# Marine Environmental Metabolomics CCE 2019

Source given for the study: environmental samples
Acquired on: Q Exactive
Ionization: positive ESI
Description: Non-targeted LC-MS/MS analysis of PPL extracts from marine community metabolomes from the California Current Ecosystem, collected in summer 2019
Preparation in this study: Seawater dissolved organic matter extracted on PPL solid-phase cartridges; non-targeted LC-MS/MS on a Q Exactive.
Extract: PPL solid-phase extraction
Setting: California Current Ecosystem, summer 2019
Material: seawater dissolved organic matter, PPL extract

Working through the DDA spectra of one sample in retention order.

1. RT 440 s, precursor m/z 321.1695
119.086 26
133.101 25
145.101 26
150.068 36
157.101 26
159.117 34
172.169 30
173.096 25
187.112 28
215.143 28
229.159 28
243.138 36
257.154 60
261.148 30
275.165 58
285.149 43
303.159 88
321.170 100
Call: Ion formula C18H25O5+; adduct and structure open. Estimated probability 1.00.
Assigned peaks: m/z 321.170 precursor; m/z 303.159 C18H23O4+ loss of H2O; m/z 285.149 C18H21O3+ loss of 2 H2O; m/z 275.165 C17H23O3+ loss of CH2O2; m/z 257.154 C17H21O2+ loss of CH2O2 + H2O; m/z 243.138 C16H19O2+ loss of C2H6O3; m/z 229.159 C16H21O+ loss of C2H4O4; m/z 215.143 C15H19O+; m/z 187.112 C13H15O+; m/z 173.096 C12H13O+; m/z 159.117 C12H15+; m/z 157.101 C12H13+; m/z 150.068 C9H10O2+•; m/z 145.101 C11H13+; m/z 133.101 C10H13+; m/z 119.086 C9H11+

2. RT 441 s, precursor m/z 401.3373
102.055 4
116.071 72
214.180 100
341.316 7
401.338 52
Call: Ion C22H45N2O4+, likely [M+H]+ of C22H44N2O4; structure open. Estimated probability 0.97.
Assigned peaks: m/z 401.338 precursor; m/z 214.180 C12H24NO2+; m/z 116.071 C5H10NO2+

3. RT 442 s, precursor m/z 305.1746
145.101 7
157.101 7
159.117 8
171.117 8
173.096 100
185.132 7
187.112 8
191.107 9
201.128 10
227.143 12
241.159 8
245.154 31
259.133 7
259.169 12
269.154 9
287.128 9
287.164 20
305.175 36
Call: Ion formula C18H25O4+; adduct and structure open. Estimated probability 1.00.
Assigned peaks: m/z 305.175 precursor; m/z 269.154 C18H21O2+ loss of 2 H2O; m/z 259.169 C17H23O2+ loss of CH2O2; m/z 259.133 C16H19O3+ loss of C2H6O; m/z 245.154 C16H21O2+ loss of C2H4O2; m/z 241.159 C17H21O+ loss of CH2O2 + H2O; m/z 227.143 C16H19O+ loss of C2H6O3; m/z 201.128 C14H17O+; m/z 191.107 C12H15O2+; m/z 187.112 C13H15O+; m/z 185.132 C14H17+; m/z 173.096 C12H13O+; m/z 171.117 C13H15+; m/z 159.117 C12H15+; m/z 157.101 C12H13+; m/z 145.101 C11H13+

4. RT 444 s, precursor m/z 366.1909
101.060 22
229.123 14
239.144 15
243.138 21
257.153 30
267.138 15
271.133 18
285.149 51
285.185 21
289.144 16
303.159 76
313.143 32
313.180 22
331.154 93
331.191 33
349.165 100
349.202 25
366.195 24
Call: Ion C19H28NO6+, likely [M+NH4]+ of C19H24O6; structure open. Estimated probability 0.98.
Assigned peaks: m/z 366.195 precursor; m/z 349.165 C19H25O6+ loss of NH3; m/z 331.154 C19H23O5+ loss of H2O + NH3; m/z 303.159 C18H23O4+ loss of CH5NO2; m/z 289.144 C17H21O4+ loss of C2H7NO2; m/z 285.149 C18H21O3+ loss of CH7NO3; m/z 271.133 C17H19O3+ loss of C2H9NO3; m/z 267.138 C18H19O2+ loss of CH9NO4; m/z 257.153 C17H21O2+; m/z 243.138 C16H19O2+; m/z 239.144 C17H19O+; m/z 229.123 C15H17O2+; m/z 101.060 C5H9O2+

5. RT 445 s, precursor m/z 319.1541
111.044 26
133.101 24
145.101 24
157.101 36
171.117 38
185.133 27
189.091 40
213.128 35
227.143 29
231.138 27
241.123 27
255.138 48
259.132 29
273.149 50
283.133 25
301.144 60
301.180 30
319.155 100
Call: Ion formula C18H23O5+; adduct and structure open. Estimated probability 1.00.
Assigned peaks: m/z 319.155 precursor; m/z 301.144 C18H21O4+ loss of H2O; m/z 283.133 C18H19O3+ loss of 2 H2O; m/z 273.149 C17H21O3+ loss of CH2O2; m/z 255.138 C17H19O2+ loss of CH2O2 + H2O; m/z 241.123 C16H17O2+ loss of C2H6O3; m/z 231.138 C15H19O2+ loss of C3H4O3; m/z 213.128 C15H17O+; m/z 189.091 C12H13O2+; m/z 185.133 C14H17+; m/z 171.117 C13H15+; m/z 157.101 C12H13+; m/z 145.101 C11H13+; m/z 133.101 C10H13+; m/z 111.044 C6H7O2+

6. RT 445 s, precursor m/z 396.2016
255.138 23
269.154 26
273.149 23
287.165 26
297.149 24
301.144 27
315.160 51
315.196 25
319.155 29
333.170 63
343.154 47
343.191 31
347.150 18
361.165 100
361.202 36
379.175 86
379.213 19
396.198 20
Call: Ion C20H30NO7+, likely [M+NH4]+ of C20H26O7; structure open. Estimated probability 0.95.
Assigned peaks: m/z 396.198 precursor; m/z 379.175 C20H27O7+ loss of NH3; m/z 361.165 C20H25O6+ loss of H2O + NH3; m/z 347.150 C19H23O6+ loss of CH7NO; m/z 333.170 C19H25O5+ loss of CH5NO2; m/z 319.155 C18H23O5+ loss of C2H7NO2; m/z 315.160 C19H23O4+ loss of CH7NO3; m/z 301.144 C18H21O4+ loss of C2H9NO3; m/z 297.149 C19H21O3+ loss of CH9NO4; m/z 287.165 C18H23O3+; m/z 273.149 C17H21O3+; m/z 269.154 C18H21O2+; m/z 255.138 C17H19O2+

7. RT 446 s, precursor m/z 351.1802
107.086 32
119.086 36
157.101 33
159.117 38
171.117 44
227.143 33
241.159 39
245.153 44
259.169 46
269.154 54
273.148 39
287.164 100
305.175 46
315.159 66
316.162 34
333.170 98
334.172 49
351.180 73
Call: Ion C19H27O6+, likely [M+H]+ of C19H26O6; structure open. Estimated probability 0.92.
Assigned peaks: m/z 351.180 precursor; m/z 315.159 C19H23O4+ loss of 2 H2O; m/z 305.175 C18H25O4+ loss of CH2O2; m/z 287.164 C18H23O3+ loss of CH2O2 + H2O; m/z 273.148 C17H21O3+ loss of C2H6O3; m/z 269.154 C18H21O2+ loss of CH6O4; m/z 259.169 C17H23O2+ loss of C2H4O4; m/z 241.159 C17H21O+; m/z 227.143 C16H19O+; m/z 171.117 C13H15+; m/z 159.117 C12H15+; m/z 157.101 C12H13+; m/z 119.086 C9H11+; m/z 107.086 C8H11+

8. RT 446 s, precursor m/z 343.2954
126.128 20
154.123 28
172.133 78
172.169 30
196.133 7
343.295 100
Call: Ion formula C19H39N2O3+; adduct and structure open. Estimated probability 1.00.
Assigned peaks: m/z 343.295 precursor; m/z 172.169 C10H22NO+; m/z 172.133 C9H18NO2+; m/z 154.123 C9H16NO+; m/z 126.128 C8H16N+

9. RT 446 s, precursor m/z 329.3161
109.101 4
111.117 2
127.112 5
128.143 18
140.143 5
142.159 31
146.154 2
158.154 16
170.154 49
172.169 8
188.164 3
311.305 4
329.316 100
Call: Ion formula C19H41N2O2+; adduct and structure open. Estimated probability 0.96.
Assigned peaks: m/z 329.316 precursor; m/z 188.164 C10H22NO2+; m/z 172.169 C10H22NO+; m/z 170.154 C10H20NO+; m/z 158.154 C9H20NO+; m/z 146.154 C8H20NO+; m/z 142.159 C9H20N+; m/z 140.143 C9H18N+; m/z 128.143 C8H18N+; m/z 127.112 C8H15O+; m/z 111.117 C8H15+; m/z 109.101 C8H13+

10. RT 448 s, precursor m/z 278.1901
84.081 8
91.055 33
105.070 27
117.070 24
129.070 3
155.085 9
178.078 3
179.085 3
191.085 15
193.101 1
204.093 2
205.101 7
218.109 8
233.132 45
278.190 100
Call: Ion formula C20H24N+; adduct and structure open. Estimated probability 1.00.
Assigned peaks: m/z 278.190 precursor; m/z 233.132 C18H17+ loss of C2H7N; m/z 218.109 C17H14+•; m/z 205.101 C16H13+ loss of C4H11N; m/z 191.085 C15H11+ loss of C5H13N; m/z 179.085 C14H11+ loss of C6H13N; m/z 155.085 C12H11+; m/z 129.070 C10H9+; m/z 117.070 C9H9+; m/z 105.070 C8H9+; m/z 91.055 C7H7+; m/z 84.081 C5H10N+

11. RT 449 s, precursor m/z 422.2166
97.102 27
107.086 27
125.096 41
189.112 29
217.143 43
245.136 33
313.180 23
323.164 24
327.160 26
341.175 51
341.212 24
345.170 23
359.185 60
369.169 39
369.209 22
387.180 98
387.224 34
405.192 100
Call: Ion C22H32NO7+, likely [M+NH4]+ of C22H28O7; structure open. Estimated probability 0.93.
Assigned peaks: m/z 405.192 C22H29O7+ loss of NH3; m/z 359.185 C21H27O5+ loss of CH5NO2; m/z 345.170 C20H25O5+ loss of C2H7NO2; m/z 327.160 C20H23O4+ loss of C2H9NO3; m/z 189.112 C9H17O4+; m/z 125.096 C8H13O+; m/z 107.086 C8H11+; m/z 97.102 C7H13+

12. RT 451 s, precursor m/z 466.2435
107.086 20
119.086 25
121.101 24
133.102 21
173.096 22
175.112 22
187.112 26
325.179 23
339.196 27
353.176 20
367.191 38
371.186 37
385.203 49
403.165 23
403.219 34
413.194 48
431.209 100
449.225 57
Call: Ion C24H36NO8+, likely [M+NH4]+ of C24H32O8; structure open. Estimated probability 0.96.
Assigned peaks: m/z 431.209 C24H31O7+ loss of H2O + NH3; m/z 385.203 C23H29O5+ loss of CH7NO3; m/z 371.186 C22H27O5+ loss of C2H9NO3; m/z 367.191 C23H27O4+ loss of CH9NO4; m/z 353.176 C22H25O4+; m/z 339.196 C22H27O3+; m/z 187.112 C13H15O+; m/z 175.112 C12H15O+; m/z 173.096 C12H13O+; m/z 133.102 C10H13+; m/z 121.101 C9H13+; m/z 119.086 C9H11+; m/z 107.086 C8H11+

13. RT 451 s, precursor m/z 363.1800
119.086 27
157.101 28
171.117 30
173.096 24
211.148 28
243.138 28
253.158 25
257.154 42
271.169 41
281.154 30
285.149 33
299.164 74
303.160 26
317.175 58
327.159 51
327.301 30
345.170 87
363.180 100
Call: Ion C20H27O6+, likely [M+H]+ of C20H26O6; structure open. Estimated probability 0.93.
Assigned peaks: m/z 363.180 precursor; m/z 345.170 C20H25O5+ loss of H2O; m/z 327.159 C20H23O4+ loss of 2 H2O; m/z 317.175 C19H25O4+ loss of CH2O2; m/z 303.160 C18H23O4+ loss of C2H4O2; m/z 285.149 C18H21O3+ loss of C2H6O3; m/z 281.154 C19H21O2+ loss of CH6O4; m/z 271.169 C18H23O2+ loss of C2H4O4; m/z 257.154 C17H21O2+; m/z 243.138 C16H19O2+; m/z 211.148 C16H19+; m/z 173.096 C12H13O+; m/z 171.117 C13H15+; m/z 157.101 C12H13+; m/z 119.086 C9H11+

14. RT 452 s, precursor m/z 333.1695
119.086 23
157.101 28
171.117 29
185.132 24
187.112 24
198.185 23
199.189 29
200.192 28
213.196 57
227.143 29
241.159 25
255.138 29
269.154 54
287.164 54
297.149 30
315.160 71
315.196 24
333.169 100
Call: Ion formula C19H25O5+; adduct and structure open. Estimated probability 1.00.
Assigned peaks: m/z 333.169 precursor; m/z 315.160 C19H23O4+ loss of H2O; m/z 297.149 C19H21O3+ loss of 2 H2O; m/z 287.164 C18H23O3+ loss of CH2O2; m/z 269.154 C18H21O2+ loss of CH2O2 + H2O; m/z 255.138 C17H19O2+ loss of C2H6O3; m/z 241.159 C17H21O+ loss of C2H4O4; m/z 187.112 C13H15O+; m/z 185.132 C14H17+; m/z 171.117 C13H15+; m/z 157.101 C12H13+; m/z 119.086 C9H11+

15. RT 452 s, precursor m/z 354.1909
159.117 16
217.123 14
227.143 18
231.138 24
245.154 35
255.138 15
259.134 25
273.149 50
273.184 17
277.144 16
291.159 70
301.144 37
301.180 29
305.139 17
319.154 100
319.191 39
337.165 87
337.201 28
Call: Ion C18H28NO6+, likely [M+NH4]+ of C18H24O6; structure open. Estimated probability 0.97.
Assigned peaks: m/z 337.165 C18H25O6+ loss of NH3; m/z 319.154 C18H23O5+ loss of H2O + NH3; m/z 305.139 C17H21O5+ loss of CH7NO; m/z 301.144 C18H21O4+ loss of 2 H2O + NH3; m/z 277.144 C16H21O4+ loss of C2H7NO2; m/z 273.149 C17H21O3+ loss of CH7NO3; m/z 259.134 C16H19O3+ loss of C2H9NO3; m/z 245.154 C16H21O2+; m/z 227.143 C16H19O+; m/z 217.123 C14H17O2+; m/z 159.117 C12H15+

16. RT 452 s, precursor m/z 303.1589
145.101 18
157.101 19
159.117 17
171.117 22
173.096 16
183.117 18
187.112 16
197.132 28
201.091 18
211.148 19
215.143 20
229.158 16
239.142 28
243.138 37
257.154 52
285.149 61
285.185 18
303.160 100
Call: Ion formula C18H23O4+; adduct and structure open. Estimated probability 1.00.
Assigned peaks: m/z 303.160 precursor; m/z 285.149 C18H21O3+ loss of H2O; m/z 257.154 C17H21O2+ loss of CH2O2; m/z 215.143 C15H19O+ loss of C3H4O3; m/z 211.148 C16H19+ loss of C2H4O4; m/z 197.132 C15H17+; m/z 187.112 C13H15O+; m/z 183.117 C14H15+; m/z 173.096 C12H13O+; m/z 171.117 C13H15+; m/z 159.117 C12H15+; m/z 157.101 C12H13+; m/z 145.101 C11H13+

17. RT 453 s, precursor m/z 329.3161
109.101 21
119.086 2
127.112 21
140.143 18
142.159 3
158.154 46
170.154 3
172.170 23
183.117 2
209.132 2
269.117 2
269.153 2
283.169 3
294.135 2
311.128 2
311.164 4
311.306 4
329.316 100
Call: Ion formula C19H41N2O2+; adduct and structure open. Estimated probability 0.99.
Assigned peaks: m/z 329.316 precursor; m/z 311.306 C19H39N2O+ loss of H2O; m/z 172.170 C10H22NO+; m/z 170.154 C10H20NO+; m/z 158.154 C9H20NO+; m/z 142.159 C9H20N+; m/z 140.143 C9H18N+; m/z 127.112 C8H15O+; m/z 119.086 C9H11+; m/z 109.101 C8H13+

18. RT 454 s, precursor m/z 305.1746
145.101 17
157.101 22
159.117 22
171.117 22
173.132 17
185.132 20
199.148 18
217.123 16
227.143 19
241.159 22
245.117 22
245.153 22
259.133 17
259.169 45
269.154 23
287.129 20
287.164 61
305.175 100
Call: Ion formula C18H25O4+; adduct and structure open. Estimated probability 1.00.
Assigned peaks: m/z 305.175 precursor; m/z 287.164 C18H23O3+ loss of H2O; m/z 269.154 C18H21O2+ loss of 2 H2O; m/z 259.169 C17H23O2+ loss of CH2O2; m/z 259.133 C16H19O3+ loss of C2H6O; m/z 241.159 C17H21O+ loss of CH2O2 + H2O; m/z 227.143 C16H19O+ loss of C2H6O3; m/z 217.123 C14H17O2+ loss of C4H8O2; m/z 199.148 C15H19+; m/z 185.132 C14H17+; m/z 173.132 C13H17+; m/z 171.117 C13H15+; m/z 159.117 C12H15+; m/z 157.101 C12H13+; m/z 145.101 C11H13+

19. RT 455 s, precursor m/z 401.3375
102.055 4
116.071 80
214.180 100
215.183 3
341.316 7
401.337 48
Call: Ion C22H45N2O4+, likely [M+H]+ of C22H44N2O4; structure open. Estimated probability 0.97.
Assigned peaks: m/z 401.337 precursor; m/z 214.180 C12H24NO2+; m/z 116.071 C5H10NO2+

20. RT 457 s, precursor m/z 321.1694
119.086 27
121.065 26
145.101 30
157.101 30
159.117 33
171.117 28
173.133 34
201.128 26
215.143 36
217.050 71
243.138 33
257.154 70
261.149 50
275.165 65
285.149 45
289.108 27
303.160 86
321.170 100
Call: Ion formula C18H25O5+; adduct and structure open. Estimated probability 1.00.
Assigned peaks: m/z 321.170 precursor; m/z 303.160 C18H23O4+ loss of H2O; m/z 285.149 C18H21O3+ loss of 2 H2O; m/z 275.165 C17H23O3+ loss of CH2O2; m/z 261.149 C16H21O3+ loss of C2H4O2; m/z 257.154 C17H21O2+ loss of CH2O2 + H2O; m/z 243.138 C16H19O2+ loss of C2H6O3; m/z 215.143 C15H19O+; m/z 201.128 C14H17O+; m/z 173.133 C13H17+; m/z 171.117 C13H15+; m/z 159.117 C12H15+; m/z 157.101 C12H13+; m/z 145.101 C11H13+; m/z 121.065 C8H9O+; m/z 119.086 C9H11+

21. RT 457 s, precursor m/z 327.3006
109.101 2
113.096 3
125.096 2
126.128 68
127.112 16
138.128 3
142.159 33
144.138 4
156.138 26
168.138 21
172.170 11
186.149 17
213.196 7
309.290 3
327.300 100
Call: Ion formula C19H39N2O2+; adduct and structure open. Estimated probability 0.97.
Assigned peaks: m/z 327.300 precursor; m/z 309.290 C19H37N2O+ loss of H2O; m/z 213.196 C12H25N2O+; m/z 186.149 C10H20NO2+; m/z 172.170 C10H22NO+; m/z 168.138 C10H18NO+; m/z 156.138 C9H18NO+; m/z 144.138 C8H18NO+; m/z 142.159 C9H20N+; m/z 138.128 C9H16N+; m/z 127.112 C8H15O+; m/z 126.128 C8H16N+; m/z 113.096 C7H13O+

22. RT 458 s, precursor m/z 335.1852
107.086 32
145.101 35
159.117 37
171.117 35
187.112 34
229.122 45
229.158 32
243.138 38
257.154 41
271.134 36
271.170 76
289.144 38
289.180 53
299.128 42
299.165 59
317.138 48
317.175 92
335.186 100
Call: Ion formula C19H27O5+; adduct and structure open. Estimated probability 1.00.
Assigned peaks: m/z 335.186 precursor; m/z 317.175 C19H25O4+ loss of H2O; m/z 299.165 C19H23O3+ loss of 2 H2O; m/z 289.180 C18H25O3+ loss of CH2O2; m/z 289.144 C17H21O4+ loss of C2H6O; m/z 271.170 C18H23O2+ loss of CH2O2 + H2O; m/z 271.134 C17H19O3+ loss of C2H8O2; m/z 257.154 C17H21O2+ loss of C2H6O3; m/z 229.122 C15H17O2+; m/z 187.112 C13H15O+; m/z 171.117 C13H15+; m/z 159.117 C12H15+; m/z 145.101 C11H13+; m/z 107.086 C8H11+

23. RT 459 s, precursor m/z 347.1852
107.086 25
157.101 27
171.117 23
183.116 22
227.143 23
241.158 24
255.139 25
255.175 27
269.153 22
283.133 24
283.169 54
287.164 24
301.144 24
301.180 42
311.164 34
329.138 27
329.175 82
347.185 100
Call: Ion formula C20H27O5+; adduct and structure open. Estimated probability 1.00.
Assigned peaks: m/z 347.185 precursor; m/z 329.175 C20H25O4+ loss of H2O; m/z 311.164 C20H23O3+ loss of 2 H2O; m/z 301.180 C19H25O3+ loss of CH2O2; m/z 301.144 C18H21O4+ loss of C2H6O; m/z 287.164 C18H23O3+ loss of C2H4O2; m/z 283.169 C19H23O2+ loss of CH2O2 + H2O; m/z 283.133 C18H19O3+ loss of C2H8O2; m/z 255.175 C18H23O+ loss of C2H4O4; m/z 255.139 C17H19O2+ loss of C3H8O3; m/z 171.117 C13H15+; m/z 157.101 C12H13+; m/z 107.086 C8H11+

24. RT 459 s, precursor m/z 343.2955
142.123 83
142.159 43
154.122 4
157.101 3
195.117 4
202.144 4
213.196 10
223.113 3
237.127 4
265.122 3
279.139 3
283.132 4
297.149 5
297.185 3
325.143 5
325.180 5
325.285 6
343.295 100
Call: Ion formula C19H39N2O3+; adduct and structure open. Estimated probability 0.94.
Assigned peaks: m/z 343.295 precursor; m/z 325.285 C19H37N2O2+ loss of H2O; m/z 213.196 C12H25N2O+; m/z 202.144 C10H20NO3+; m/z 154.122 C9H16NO+; m/z 142.159 C9H20N+; m/z 142.123 C8H16NO+

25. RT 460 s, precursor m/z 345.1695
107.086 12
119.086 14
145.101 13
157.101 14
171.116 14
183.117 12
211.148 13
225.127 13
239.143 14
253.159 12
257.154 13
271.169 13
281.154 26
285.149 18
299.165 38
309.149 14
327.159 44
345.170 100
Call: Ion formula C20H25O5+; adduct and structure open. Estimated probability 1.00.
Assigned peaks: m/z 345.170 precursor; m/z 327.159 C20H23O4+ loss of H2O; m/z 309.149 C20H21O3+ loss of 2 H2O; m/z 299.165 C19H23O3+ loss of CH2O2; m/z 285.149 C18H21O3+ loss of C2H4O2; m/z 281.154 C19H21O2+ loss of CH2O2 + H2O; m/z 271.169 C18H23O2+ loss of C2H2O3; m/z 257.154 C17H21O2+ loss of C3H4O3; m/z 253.159 C18H21O+ loss of C2H4O4; m/z 239.143 C17H19O+; m/z 211.148 C16H19+; m/z 183.117 C14H15+; m/z 157.101 C12H13+; m/z 145.101 C11H13+; m/z 119.086 C9H11+; m/z 107.086 C8H11+

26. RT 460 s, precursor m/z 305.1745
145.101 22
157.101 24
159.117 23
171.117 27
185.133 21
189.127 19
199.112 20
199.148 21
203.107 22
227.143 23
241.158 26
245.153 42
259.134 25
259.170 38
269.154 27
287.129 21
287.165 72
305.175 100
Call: Ion formula C18H25O4+; adduct and structure open. Estimated probability 1.00.
Assigned peaks: m/z 305.175 precursor; m/z 287.165 C18H23O3+ loss of H2O; m/z 269.154 C18H21O2+ loss of 2 H2O; m/z 259.170 C17H23O2+ loss of CH2O2; m/z 259.134 C16H19O3+ loss of C2H6O; m/z 203.107 C13H15O2+; m/z 199.148 C15H19+; m/z 199.112 C14H15O+; m/z 189.127 C13H17O+; m/z 185.133 C14H17+; m/z 171.117 C13H15+; m/z 159.117 C12H15+; m/z 157.101 C12H13+; m/z 145.101 C11H13+

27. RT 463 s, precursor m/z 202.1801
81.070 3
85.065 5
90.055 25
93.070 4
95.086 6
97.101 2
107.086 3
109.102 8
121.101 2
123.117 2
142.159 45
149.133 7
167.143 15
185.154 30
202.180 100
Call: Ion formula C11H24NO2+; adduct and structure open. Estimated probability 1.00.
Assigned peaks: m/z 202.180 precursor; m/z 185.154 C11H21O2+ loss of NH3; m/z 167.143 C11H19O+ loss of H2O + NH3; m/z 149.133 C11H17+ loss of 2 H2O + NH3; m/z 142.159 C9H20N+ loss of C2H4O2; m/z 121.101 C9H13+ loss of C2H11NO2; m/z 109.102 C8H13+ loss of C3H11NO2; m/z 107.086 C8H11+ loss of C3H13NO2; m/z 95.086 C7H11+; m/z 93.070 C7H9+; m/z 90.055 C3H8NO2+; m/z 85.065 C5H9O+; m/z 81.070 C6H9+

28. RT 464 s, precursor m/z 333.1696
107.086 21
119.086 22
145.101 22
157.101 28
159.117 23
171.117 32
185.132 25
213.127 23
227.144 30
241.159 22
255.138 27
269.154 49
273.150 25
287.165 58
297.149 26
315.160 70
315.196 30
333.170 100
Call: Ion formula C19H25O5+; adduct and structure open. Estimated probability 1.00.
Assigned peaks: m/z 333.170 precursor; m/z 315.160 C19H23O4+ loss of H2O; m/z 297.149 C19H21O3+ loss of 2 H2O; m/z 287.165 C18H23O3+ loss of CH2O2; m/z 273.150 C17H21O3+ loss of C2H4O2; m/z 269.154 C18H21O2+ loss of CH2O2 + H2O; m/z 255.138 C17H19O2+ loss of C2H6O3; m/z 241.159 C17H21O+ loss of C2H4O4; m/z 227.144 C16H19O+; m/z 213.127 C15H17O+; m/z 185.132 C14H17+; m/z 171.117 C13H15+; m/z 159.117 C12H15+; m/z 157.101 C12H13+; m/z 145.101 C11H13+; m/z 119.086 C9H11+; m/z 107.086 C8H11+

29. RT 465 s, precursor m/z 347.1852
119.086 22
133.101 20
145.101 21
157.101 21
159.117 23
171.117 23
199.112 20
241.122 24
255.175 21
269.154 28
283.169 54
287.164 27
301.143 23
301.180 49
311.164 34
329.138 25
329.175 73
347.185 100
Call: Ion formula C20H27O5+; adduct and structure open. Estimated probability 1.00.
Assigned peaks: m/z 347.185 precursor; m/z 329.175 C20H25O4+ loss of H2O; m/z 301.180 C19H25O3+ loss of CH2O2; m/z 287.164 C18H23O3+ loss of C2H4O2; m/z 269.154 C18H21O2+ loss of C2H6O3; m/z 255.175 C18H23O+ loss of C2H4O4; m/z 199.112 C14H15O+; m/z 171.117 C13H15+; m/z 159.117 C12H15+; m/z 157.101 C12H13+; m/z 145.101 C11H13+; m/z 133.101 C10H13+; m/z 119.086 C9H11+
